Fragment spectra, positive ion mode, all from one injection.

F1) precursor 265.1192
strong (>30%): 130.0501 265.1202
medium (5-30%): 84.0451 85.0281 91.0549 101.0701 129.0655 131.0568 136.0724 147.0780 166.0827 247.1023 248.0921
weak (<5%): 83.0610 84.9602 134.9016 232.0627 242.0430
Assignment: [M+H]+ of C13H16N2O4: Phenylacetylglutamine, NC(=O)CCC(NC(=O)Cc1ccccc1)C(=O)O. Elutes at 1.8 min.
Assigned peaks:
  83.0610 C4H7N2+
  84.0451 C4H6NO+
  85.0281 C4H5O2+
  91.0549 C7H7+ benzyl/tropylium
  129.0655 C5H9N2O2+
  130.0501 C5H8NO3+ (*C(CCC(N)=O)C(=O)O)
  248.0921 C13H14NO4+
  265.1202 C13H17N2O4+ precursor
Ranked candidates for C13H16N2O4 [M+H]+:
  Phenylacetylglutamine, NC(=O)CCC(NC(=O)Cc1ccccc1)C(=O)O (0.92)
  other (0.08)

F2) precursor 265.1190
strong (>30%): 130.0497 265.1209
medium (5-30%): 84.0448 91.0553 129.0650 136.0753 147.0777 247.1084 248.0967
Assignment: Neutral formula C13H16N2O4 ([M+H]+); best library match Phenylacetylglutamine, SMILES O=C(O)C(CCC(N)=O)NC(=O)Cc1ccccc1. Elutes at 1.8 min.
Assigned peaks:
  84.0448 C4H6NO+
  91.0553 C7H7+ benzyl/tropylium
  130.0497 C5H8NO3+ (*C(CCC(N)=O)C(=O)O)
  136.0753 C8H10NO+ (*NC(=O)Cc1ccccc1)
  147.0777 C5H11N2O3+ (*NC(CCC(N)=O)C(=O)O)
  247.1084 C13H15N2O3+
  265.1209 C13H17N2O4+ precursor

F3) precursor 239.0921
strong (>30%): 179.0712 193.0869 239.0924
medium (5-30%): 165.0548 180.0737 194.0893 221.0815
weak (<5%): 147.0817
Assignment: C12H15O5+; most likely C12H14O5 as [M+H]+. No structure assigned. Elutes at 2.6 min.
Assigned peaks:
  147.0817 C10H11O+
  165.0548 C9H9O3+
  179.0712 C10H11O3+
  193.0869 C11H13O3+
  221.0815 C12H13O4+
  239.0924 C12H15O5+ precursor
Ranked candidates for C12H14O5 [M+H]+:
  3-carboxy-4-methyl-5-propylene-2-furanpropanoic acid, CC=Cc1oc(CCC(=O)O)c(C(=O)O)c1C (0.22)
  3,4-dimethyl-5-carboxyethyl-2-furanacrylic acid, Cc1c(C=CC(=O)O)oc(CCC(=O)O)c1C (0.05)
  other (0.73)

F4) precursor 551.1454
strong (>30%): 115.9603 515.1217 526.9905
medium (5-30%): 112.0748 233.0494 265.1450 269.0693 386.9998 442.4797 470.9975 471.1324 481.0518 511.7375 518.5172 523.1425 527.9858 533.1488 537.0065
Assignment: Unassigned. Elutes at 2.6 min.

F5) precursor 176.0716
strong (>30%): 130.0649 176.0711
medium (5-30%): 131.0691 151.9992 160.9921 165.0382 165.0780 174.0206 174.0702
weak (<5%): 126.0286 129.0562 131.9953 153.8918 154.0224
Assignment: C10H10NO2+; most likely C10H9NO2 as [M+H]+. No structure assigned. Elutes at 2.8 min.
Assigned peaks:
  130.0649 C9H8N+
  176.0711 C10H10NO2+ precursor
Ranked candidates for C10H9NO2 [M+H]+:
  Indole-3-acetic acid, O=C(O)Cc1c[nH]c2ccccc12 (0.29)
  other (0.71)

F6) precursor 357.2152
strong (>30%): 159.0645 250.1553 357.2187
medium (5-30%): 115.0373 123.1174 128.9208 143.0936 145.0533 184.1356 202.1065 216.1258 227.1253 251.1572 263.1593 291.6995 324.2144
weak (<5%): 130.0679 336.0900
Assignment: Unassigned. Elutes at 2.8 min.

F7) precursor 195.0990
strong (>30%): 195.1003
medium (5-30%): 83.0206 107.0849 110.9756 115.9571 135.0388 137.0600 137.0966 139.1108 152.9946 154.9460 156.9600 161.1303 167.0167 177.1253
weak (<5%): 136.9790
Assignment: No confident match or formula. Elutes at 2.9 min.

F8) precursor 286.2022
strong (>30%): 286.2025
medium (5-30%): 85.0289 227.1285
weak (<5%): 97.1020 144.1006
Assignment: Ion formula C15H28NO4+; adduct and structure open. Elutes at 3.1 min.
Assigned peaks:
  85.0289 C4H5O2+
  97.1020 C7H13+
  227.1285 C12H19O4+
  286.2025 C15H28NO4+ precursor

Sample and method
Organism: Homo sapiens
Acquired on: maXis 4G
Preparation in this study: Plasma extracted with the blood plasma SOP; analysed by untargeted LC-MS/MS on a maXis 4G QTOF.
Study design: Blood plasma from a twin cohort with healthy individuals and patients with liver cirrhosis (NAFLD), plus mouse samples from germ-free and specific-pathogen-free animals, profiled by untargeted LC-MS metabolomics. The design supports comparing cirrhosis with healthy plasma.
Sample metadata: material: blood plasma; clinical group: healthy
Data set: Nobel twin study blood plasma
